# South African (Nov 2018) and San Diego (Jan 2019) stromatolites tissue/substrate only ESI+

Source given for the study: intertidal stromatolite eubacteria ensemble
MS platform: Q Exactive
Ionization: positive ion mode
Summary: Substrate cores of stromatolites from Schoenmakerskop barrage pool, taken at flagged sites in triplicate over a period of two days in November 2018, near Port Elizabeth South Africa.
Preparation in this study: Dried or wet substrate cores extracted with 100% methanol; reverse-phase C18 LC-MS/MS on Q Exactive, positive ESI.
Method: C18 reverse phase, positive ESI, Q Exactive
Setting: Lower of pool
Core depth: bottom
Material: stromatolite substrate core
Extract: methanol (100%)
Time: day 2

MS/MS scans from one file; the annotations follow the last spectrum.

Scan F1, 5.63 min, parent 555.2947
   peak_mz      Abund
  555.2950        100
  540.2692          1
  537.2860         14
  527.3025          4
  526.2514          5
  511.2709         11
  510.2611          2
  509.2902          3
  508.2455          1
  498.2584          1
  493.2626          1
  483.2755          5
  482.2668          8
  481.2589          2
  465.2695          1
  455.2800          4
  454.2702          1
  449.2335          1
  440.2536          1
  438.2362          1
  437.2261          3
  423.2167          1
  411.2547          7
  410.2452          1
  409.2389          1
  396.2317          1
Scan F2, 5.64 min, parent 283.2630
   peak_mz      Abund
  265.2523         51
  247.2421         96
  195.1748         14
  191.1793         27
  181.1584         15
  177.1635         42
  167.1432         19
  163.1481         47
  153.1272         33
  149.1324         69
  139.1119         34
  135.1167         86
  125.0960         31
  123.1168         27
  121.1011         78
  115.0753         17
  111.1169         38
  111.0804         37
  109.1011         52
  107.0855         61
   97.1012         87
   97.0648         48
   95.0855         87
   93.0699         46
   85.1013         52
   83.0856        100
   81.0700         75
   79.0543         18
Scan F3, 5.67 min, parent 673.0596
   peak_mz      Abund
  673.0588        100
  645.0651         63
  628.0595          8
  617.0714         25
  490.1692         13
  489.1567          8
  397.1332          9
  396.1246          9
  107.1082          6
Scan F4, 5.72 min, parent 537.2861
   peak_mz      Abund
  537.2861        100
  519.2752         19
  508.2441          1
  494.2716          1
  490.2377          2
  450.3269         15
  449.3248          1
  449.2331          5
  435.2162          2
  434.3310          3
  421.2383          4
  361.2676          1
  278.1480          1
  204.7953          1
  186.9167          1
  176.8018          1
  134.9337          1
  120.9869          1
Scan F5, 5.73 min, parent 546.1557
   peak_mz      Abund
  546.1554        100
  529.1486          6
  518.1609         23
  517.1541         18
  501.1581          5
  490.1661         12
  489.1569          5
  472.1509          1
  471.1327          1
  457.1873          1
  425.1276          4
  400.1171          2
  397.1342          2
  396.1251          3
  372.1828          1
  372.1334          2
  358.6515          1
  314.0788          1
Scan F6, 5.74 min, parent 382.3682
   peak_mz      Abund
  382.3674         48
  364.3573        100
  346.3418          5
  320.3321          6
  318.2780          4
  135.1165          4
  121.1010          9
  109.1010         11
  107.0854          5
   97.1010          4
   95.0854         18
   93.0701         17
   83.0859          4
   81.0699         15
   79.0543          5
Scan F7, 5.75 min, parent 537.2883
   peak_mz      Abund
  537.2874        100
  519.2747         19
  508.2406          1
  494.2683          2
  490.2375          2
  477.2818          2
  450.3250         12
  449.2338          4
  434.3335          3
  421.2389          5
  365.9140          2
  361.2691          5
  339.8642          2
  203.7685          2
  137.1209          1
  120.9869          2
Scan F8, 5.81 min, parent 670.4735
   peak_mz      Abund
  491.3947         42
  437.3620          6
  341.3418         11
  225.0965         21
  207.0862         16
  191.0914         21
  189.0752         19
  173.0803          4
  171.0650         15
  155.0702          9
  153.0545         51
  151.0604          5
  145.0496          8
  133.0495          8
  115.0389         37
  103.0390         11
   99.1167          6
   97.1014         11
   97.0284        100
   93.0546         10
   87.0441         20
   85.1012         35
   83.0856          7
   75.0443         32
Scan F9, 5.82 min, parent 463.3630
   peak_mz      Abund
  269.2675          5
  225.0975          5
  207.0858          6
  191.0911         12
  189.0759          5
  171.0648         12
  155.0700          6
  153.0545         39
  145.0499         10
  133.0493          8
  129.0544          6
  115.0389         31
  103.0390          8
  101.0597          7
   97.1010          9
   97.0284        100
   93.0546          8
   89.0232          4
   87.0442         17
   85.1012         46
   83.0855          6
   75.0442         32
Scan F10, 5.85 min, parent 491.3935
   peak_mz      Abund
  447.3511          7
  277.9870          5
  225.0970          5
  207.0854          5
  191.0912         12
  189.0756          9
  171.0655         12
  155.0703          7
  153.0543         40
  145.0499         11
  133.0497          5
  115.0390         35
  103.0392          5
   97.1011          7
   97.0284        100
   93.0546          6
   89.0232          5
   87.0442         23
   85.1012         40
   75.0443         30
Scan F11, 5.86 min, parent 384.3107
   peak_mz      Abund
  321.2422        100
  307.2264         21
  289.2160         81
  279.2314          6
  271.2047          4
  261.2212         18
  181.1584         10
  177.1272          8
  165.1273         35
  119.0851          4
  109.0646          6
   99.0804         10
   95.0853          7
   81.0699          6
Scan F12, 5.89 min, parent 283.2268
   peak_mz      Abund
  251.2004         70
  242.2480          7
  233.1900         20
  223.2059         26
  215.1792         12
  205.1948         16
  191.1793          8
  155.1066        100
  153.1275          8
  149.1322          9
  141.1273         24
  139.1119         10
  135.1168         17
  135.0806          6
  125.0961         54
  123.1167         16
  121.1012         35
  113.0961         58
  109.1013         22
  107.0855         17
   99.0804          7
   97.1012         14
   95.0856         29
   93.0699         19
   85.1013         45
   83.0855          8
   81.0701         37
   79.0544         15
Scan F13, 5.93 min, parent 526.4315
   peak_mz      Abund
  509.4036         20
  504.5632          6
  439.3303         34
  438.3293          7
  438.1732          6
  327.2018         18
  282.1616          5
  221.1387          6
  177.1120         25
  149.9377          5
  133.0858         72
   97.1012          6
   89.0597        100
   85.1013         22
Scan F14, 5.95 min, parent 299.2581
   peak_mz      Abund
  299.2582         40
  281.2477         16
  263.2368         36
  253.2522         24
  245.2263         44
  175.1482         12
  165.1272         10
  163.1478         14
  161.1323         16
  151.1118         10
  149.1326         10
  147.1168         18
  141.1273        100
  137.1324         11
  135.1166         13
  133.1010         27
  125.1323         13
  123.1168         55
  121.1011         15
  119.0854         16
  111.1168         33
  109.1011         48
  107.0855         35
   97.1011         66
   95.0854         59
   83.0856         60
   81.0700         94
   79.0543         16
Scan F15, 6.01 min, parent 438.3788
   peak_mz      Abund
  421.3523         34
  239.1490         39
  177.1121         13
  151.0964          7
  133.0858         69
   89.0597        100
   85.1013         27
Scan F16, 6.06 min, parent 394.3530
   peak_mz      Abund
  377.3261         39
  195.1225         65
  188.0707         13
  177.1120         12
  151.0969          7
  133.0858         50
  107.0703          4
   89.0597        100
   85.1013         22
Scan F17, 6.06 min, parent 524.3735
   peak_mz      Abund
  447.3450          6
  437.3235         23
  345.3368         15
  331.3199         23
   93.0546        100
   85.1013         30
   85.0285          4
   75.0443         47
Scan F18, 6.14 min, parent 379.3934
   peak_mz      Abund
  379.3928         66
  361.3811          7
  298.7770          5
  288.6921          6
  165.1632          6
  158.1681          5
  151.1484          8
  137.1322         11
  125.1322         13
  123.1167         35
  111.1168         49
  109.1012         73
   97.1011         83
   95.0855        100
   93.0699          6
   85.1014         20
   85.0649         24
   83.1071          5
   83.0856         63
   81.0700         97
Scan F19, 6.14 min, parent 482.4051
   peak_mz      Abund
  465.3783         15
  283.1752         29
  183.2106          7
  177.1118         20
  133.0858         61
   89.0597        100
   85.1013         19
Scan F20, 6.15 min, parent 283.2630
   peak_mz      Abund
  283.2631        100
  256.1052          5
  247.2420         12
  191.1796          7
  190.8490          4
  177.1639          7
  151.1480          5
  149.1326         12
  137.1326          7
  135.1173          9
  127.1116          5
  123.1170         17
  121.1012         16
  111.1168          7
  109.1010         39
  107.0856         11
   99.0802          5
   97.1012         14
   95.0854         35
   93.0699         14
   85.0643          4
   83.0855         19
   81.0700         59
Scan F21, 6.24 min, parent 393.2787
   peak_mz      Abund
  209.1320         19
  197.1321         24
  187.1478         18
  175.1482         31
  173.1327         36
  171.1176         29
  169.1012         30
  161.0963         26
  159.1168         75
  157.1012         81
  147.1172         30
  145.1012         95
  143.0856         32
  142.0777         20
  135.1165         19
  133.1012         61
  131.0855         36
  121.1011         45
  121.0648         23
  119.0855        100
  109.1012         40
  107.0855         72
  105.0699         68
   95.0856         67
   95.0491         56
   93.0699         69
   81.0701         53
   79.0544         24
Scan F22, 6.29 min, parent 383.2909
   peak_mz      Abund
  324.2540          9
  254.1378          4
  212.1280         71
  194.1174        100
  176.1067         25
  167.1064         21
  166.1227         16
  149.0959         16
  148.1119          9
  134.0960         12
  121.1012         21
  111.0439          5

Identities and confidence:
F1 (555.2947): Level 4: C32H43O8+.
Fragment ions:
555.2950 C32H43O8+ precursor
537.2860 C32H41O7+ (loss of H2O)
527.3025 C31H43O7+ (loss of CO)
511.2709 C30H39O7+ (loss of C2H4O)
510.2611 C30H38O7+•
509.2902 C31H41O6+ (loss of CH2O2)
483.2755 C29H39O6+ (loss of C3H4O2)
482.2668 C29H38O6+•
481.2589 C29H37O6+ (loss of C3H6O2)
455.2800 C28H39O5+
449.2335 C28H33O5+
423.2167 C26H31O5+
411.2547 C26H35O4+
409.2389 C26H33O4+
F2 (283.2630): The ion is C18H35O2+.
Fragment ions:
265.2523 C18H33O+ (loss of H2O)
247.2421 C18H31+ (loss of 2 H2O)
195.1748 C13H23O+ (loss of C5H12O)
181.1584 C12H21O+
167.1432 C11H19O+
153.1272 C10H17O+
149.1324 C11H17+
139.1119 C9H15O+
135.1167 C10H15+
125.0960 C8H13O+
123.1168 C9H15+
121.1011 C9H13+
115.0753 C6H11O2+
111.1169 C8H15+
111.0804 C7H11O+
109.1011 C8H13+
107.0855 C8H11+
97.1012 C7H13+
97.0648 C6H9O+
95.0855 C7H11+
93.0699 C7H9+
85.1013 C6H13+
83.0856 C6H11+
81.0700 C6H9+
79.0543 C6H7+
F3 (673.0596): No confident match or formula.
F4 (537.2861): No confident match or formula.
F5 (546.1557): Unknown.
F6 (382.3682): Ion C24H48NO2+, likely [M+H]+ of C24H47NO2; structure open. Class: Fatty Acyls.
Fragment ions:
382.3674 C24H48NO2+ precursor
364.3573 C24H46NO+ (loss of H2O)
320.3321 C22H42N+ (loss of C2H6O2)
135.1165 C10H15+
121.1010 C9H13+
109.1010 C8H13+
107.0854 C8H11+
97.1010 C7H13+
95.0854 C7H11+
93.0701 C7H9+
83.0859 C6H11+
81.0699 C6H9+
79.0543 C6H7+
F7 (537.2883): No annotation.
F8 (670.4735): Ion C33H68NO12+, likely [M+NH4]+ of C33H64O12; structure open.
Fragment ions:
491.3947 C27H55O7+
341.3418 C22H45O2+
225.0965 C8H17O7+
207.0862 C8H15O6+
191.0914 C8H15O5+
189.0752 C8H13O5+
173.0803 C8H13O4+
171.0650 C8H11O4+
155.0702 C8H11O3+
153.0545 C8H9O3+
151.0604 C5H11O5+
145.0496 C6H9O4+
133.0495 C5H9O4+
115.0389 C5H7O3+
103.0390 C4H7O3+
99.1167 C7H15+
97.1014 C7H13+
97.0284 C5H5O2+
93.0546 C3H9O3+
87.0441 C4H7O2+
85.1012 C6H13+
83.0856 C6H11+
75.0443 C3H7O2+
F9 (463.3630): Ion C25H51O7+, likely [M+H]+ of C25H50O7; structure open.
Fragment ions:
225.0975 C8H17O7+
207.0858 C8H15O6+
191.0911 C8H15O5+
189.0759 C8H13O5+
171.0648 C8H11O4+
155.0700 C8H11O3+
153.0545 C8H9O3+
145.0499 C6H9O4+
133.0493 C5H9O4+
129.0544 C6H9O3+
115.0389 C5H7O3+
103.0390 C4H7O3+
101.0597 C5H9O2+
97.1010 C7H13+
97.0284 C5H5O2+
93.0546 C3H9O3+
89.0232 C3H5O3+
87.0442 C4H7O2+
85.1012 C6H13+
83.0855 C6H11+
75.0442 C3H7O2+
Ranked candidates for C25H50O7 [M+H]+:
sacrotride A, CCCCCCC(C)CCCCCCCCCOCC(O)COC1C(O)C(O)C(O)C1O (0.26)
CC(C)CCCCCCCCCCCCCCOCC(O)COC1C(O)C(O)C(O)C1O (0.13)
none of these (0.61)
F10 (491.3935): Ion C27H55O7+, likely [M+H]+ of C27H54O7; structure open.
Fragment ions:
225.0970 C8H17O7+
207.0854 C8H15O6+
191.0912 C8H15O5+
189.0756 C8H13O5+
171.0655 C8H11O4+
155.0703 C8H11O3+
153.0543 C8H9O3+
145.0499 C6H9O4+
133.0497 C5H9O4+
115.0390 C5H7O3+
103.0392 C4H7O3+
97.1011 C7H13+
97.0284 C5H5O2+
93.0546 C3H9O3+
89.0232 C3H5O3+
87.0442 C4H7O2+
85.1012 C6H13+
75.0443 C3H7O2+
Ranked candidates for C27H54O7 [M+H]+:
CCCCCCCCC(C)CCCCCCCCCOCC(O)COC1C(O)C(O)C(O)C1O (in silico) (0.08)
CCCCCCCCCCCCCCCCCCCOCC(CO)OC1OCC(O)C(O)C1O (0.04)
CCCCCCCCCCCCCCCCCCCOCC(O)COC1C(O)C(O)C(O)C1O (in silico) (0.03)
none of these (0.85)
F11 (384.3107): The ion is C22H42NO4+.
Fragment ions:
321.2422 C20H33O3+ (loss of C2H9NO)
307.2264 C19H31O3+ (loss of C3H11NO)
289.2160 C19H29O2+ (loss of C3H13NO2)
279.2314 C18H31O2+
271.2047 C19H27O+
181.1584 C12H21O+
177.1272 C12H17O+
165.1273 C11H17O+
119.0851 C9H11+
109.0646 C7H9O+
99.0804 C6H11O+
95.0853 C7H11+
81.0699 C6H9+
F12 (283.2268): The ion is C17H31O3+.
Fragment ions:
251.2004 C16H27O2+ (loss of CH4O)
233.1900 C16H25O+ (loss of CH6O2)
223.2059 C15H27O+ (loss of C2H4O2)
215.1792 C16H23+ (loss of CH8O3)
205.1948 C15H25+ (loss of C2H6O3)
191.1793 C14H23+ (loss of C3H8O3)
155.1066 C9H15O2+
153.1275 C10H17O+
149.1322 C11H17+
141.1273 C9H17O+
139.1119 C9H15O+
135.1168 C10H15+
135.0806 C9H11O+
125.0961 C8H13O+
123.1167 C9H15+
121.1012 C9H13+
113.0961 C7H13O+
109.1013 C8H13+
107.0855 C8H11+
99.0804 C6H11O+
97.1012 C7H13+
95.0856 C7H11+
93.0699 C7H9+
85.1013 C6H13+
83.0855 C6H11+
81.0701 C6H9+
79.0544 C6H7+
F13 (526.4315): Ion C27H60NO8+, likely [M+NH4]+ of C27H56O8; structure open. Class: Organooxygen compounds.
Fragment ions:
509.4036 C27H57O8+ (loss of NH3)
327.2018 C14H31O8+
97.1012 C7H13+
85.1013 C6H13+
Ranked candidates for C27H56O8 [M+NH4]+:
CCCCCCCCCCCCCOCCOCCOCCOCCOCCOCCOCCO (0.30)
CC(C)CCCCCCCCCCOCCOCCOCCOCCOCCOCCOCCO (0.16)
none of these (0.54)
F14 (299.2581): The ion is C18H35O3+.
Fragment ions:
299.2582 C18H35O3+ precursor
281.2477 C18H33O2+ (loss of H2O)
263.2368 C18H31O+ (loss of 2 H2O)
253.2522 C17H33O+ (loss of CH2O2)
245.2263 C18H29+ (loss of 3 H2O)
163.1478 C12H19+
161.1323 C12H17+
151.1118 C10H15O+
149.1326 C11H17+
147.1168 C11H15+
141.1273 C9H17O+
137.1324 C10H17+
135.1166 C10H15+
133.1010 C10H13+
125.1323 C9H17+
123.1168 C9H15+
121.1011 C9H13+
119.0854 C9H11+
111.1168 C8H15+
109.1011 C8H13+
107.0855 C8H11+
97.1011 C7H13+
95.0854 C7H11+
83.0856 C6H11+
81.0700 C6H9+
79.0543 C6H7+
F15 (438.3788): Ion C23H52NO6+, likely [M+NH4]+ of C23H48O6; structure open. Class: Organooxygen compounds.
Fragment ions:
421.3523 C23H49O6+ (loss of NH3)
239.1490 C10H23O6+
151.0964 C6H15O4+
85.1013 C6H13+
Ranked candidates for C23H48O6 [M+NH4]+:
2-[2-[2-[2-(2-tridecoxyethoxy)ethoxy]ethoxy]ethoxy]ethanol, CCCCCCCCCCCCCOCCOCCOCCOCCOCCO (0.30)
none of these (0.70)
F16 (394.3530): Ion C21H48NO5+, likely [M+NH4]+ of C21H44O5; structure open.
Fragment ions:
377.3261 C21H45O5+ (loss of NH3)
195.1225 C8H19O5+
151.0969 C6H15O4+
107.0703 C4H11O3+
85.1013 C6H13+
Ranked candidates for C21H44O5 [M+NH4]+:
2-[2-[2-(2-tridecoxyethoxy)ethoxy]ethoxy]ethanol, CCCCCCCCCCCCCOCCOCCOCCOCCO (0.13)
2-[2-[2-(2-tridecan-7-yloxyethoxy)ethoxy]ethoxy]ethanol, CCCCCCC(CCCCCC)OCCOCCOCCOCCO (0.06)
CCCCCCCCCCCC(C)OCCOCCOCCOCCO (in silico) (0.04)
none of these (0.77)
F17 (524.3735): Formula only (level 4): C33H49NO4, [M+H]+.
Fragment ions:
447.3450 C28H47O4+ (loss of C5H3N)
331.3199 C20H43O3+
93.0546 C3H9O3+
85.1013 C6H13+
85.0285 C4H5O2+
75.0443 C3H7O2+
F18 (379.3934): The ion is C26H51O+.
Fragment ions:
379.3928 C26H51O+ precursor
165.1632 C12H21+
151.1484 C11H19+
137.1322 C10H17+
125.1322 C9H17+
123.1167 C9H15+
111.1168 C8H15+
109.1012 C8H13+
97.1011 C7H13+
95.0855 C7H11+
93.0699 C7H9+
85.1014 C6H13+
85.0649 C5H9O+
83.0856 C6H11+
81.0700 C6H9+
F19 (482.4051): Ion C25H56NO7+, likely [M+NH4]+ of C25H52O7; structure open.
Fragment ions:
465.3783 C25H53O7+ (loss of NH3)
283.1752 C12H27O7+
183.2106 C13H27+
85.1013 C6H13+
Ranked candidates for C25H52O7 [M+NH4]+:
CCCCCCCCCCCCCOCCOCCOCCOCCOCCOCCO (0.30)
CC(C)CCCCCCCCCCOCCOCCOCCOCCOCCOCCO (0.12)
none of these (0.58)
F20 (283.2630): Level 3: C18H34O2 | [M+H]+ | FA 18:1 or isomer. Belongs to fatty acid.
Fragment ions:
283.2631 C18H35O2+ precursor
247.2420 C18H31+ (loss of 2 H2O)
151.1480 C11H19+
149.1326 C11H17+
137.1326 C10H17+
135.1173 C10H15+
123.1170 C9H15+
121.1012 C9H13+
111.1168 C8H15+
109.1010 C8H13+
107.0856 C8H11+
99.0802 C6H11O+
97.1012 C7H13+
95.0854 C7H11+
93.0699 C7H9+
85.0643 C5H9O+
83.0855 C6H11+
81.0700 C6H9+
F21 (393.2787): Ion C27H37O2+, likely [M+H]+ of C27H36O2; structure open. Class: Prenol lipids.
Fragment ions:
209.1320 C16H17+
197.1321 C15H17+
187.1478 C14H19+
175.1482 C13H19+
173.1327 C13H17+
171.1176 C13H15+
169.1012 C13H13+
161.0963 C11H13O+
159.1168 C12H15+
157.1012 C12H13+
147.1172 C11H15+
145.1012 C11H13+
143.0856 C11H11+
142.0777 C11H10+•
135.1165 C10H15+
133.1012 C10H13+
131.0855 C10H11+
121.1011 C9H13+
121.0648 C8H9O+
119.0855 C9H11+
109.1012 C8H13+
107.0855 C8H11+
105.0699 C8H9+
95.0856 C7H11+
95.0491 C6H7O+
93.0699 C7H9+
81.0701 C6H9+
79.0544 C6H7+
Ranked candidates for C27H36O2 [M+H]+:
3-hydroxy-10'-apo-alpha-carotenal, CC(C=CC=O)=CC=CC=C(C)C=CC=C(C)C=CC1C(C)=CC(O)CC1(C)C (0.37)
none of these (0.63)
F22 (383.2909): Ion C21H39N2O4+, likely [M+NH4]+ of C21H35NO4; structure open.
Fragment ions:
324.2540 C19H34NO3+ (loss of C2H5NO)
254.1378 C13H20NO4+
212.1280 C11H18NO3+
194.1174 C11H16NO2+
176.1067 C11H14NO+
167.1064 C10H15O2+
166.1227 C10H16NO+
149.0959 C10H13O+
148.1119 C10H14N+
134.0960 C9H12N+
121.1012 C9H13+
111.0439 C6H7O2+
